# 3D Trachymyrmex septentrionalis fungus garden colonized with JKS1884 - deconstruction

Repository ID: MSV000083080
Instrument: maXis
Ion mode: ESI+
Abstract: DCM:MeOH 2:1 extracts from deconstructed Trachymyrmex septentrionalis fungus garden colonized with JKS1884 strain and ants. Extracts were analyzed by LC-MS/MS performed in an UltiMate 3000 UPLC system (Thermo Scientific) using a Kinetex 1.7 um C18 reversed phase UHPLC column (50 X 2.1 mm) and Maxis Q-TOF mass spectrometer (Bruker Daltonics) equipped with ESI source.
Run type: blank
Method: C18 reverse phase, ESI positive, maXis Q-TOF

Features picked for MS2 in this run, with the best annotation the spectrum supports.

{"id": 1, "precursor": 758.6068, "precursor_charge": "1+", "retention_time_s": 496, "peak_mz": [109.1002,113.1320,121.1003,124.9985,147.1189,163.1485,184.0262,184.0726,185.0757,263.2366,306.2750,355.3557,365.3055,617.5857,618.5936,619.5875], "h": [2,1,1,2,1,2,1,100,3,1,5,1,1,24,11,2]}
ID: Ion formula C43H85NO7P+; adduct and structure open. (p = 0.99)

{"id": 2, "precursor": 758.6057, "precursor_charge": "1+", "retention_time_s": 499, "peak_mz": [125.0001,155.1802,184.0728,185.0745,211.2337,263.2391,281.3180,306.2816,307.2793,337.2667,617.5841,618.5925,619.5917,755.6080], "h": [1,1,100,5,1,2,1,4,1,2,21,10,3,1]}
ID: Assigned ions: 618.5925 C37H81NO3P+, 184.0728 C5H15NO4P+. Ion formula C43H85NO7P+; adduct and structure open. (p = 0.91)

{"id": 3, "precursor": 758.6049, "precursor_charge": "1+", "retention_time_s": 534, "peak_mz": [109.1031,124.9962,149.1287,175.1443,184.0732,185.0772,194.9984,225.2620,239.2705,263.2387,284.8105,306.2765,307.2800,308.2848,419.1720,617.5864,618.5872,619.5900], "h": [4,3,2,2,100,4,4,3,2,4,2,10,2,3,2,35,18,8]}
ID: Ion formula C43H85NO7P+; adduct and structure open. (p = 0.91)

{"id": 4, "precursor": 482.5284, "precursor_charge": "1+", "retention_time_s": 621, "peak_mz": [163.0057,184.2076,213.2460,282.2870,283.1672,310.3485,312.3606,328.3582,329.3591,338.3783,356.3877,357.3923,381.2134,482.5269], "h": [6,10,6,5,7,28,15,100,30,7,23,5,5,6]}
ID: Ion formula C32H68NO+; adduct and structure open. (p = 0.99)
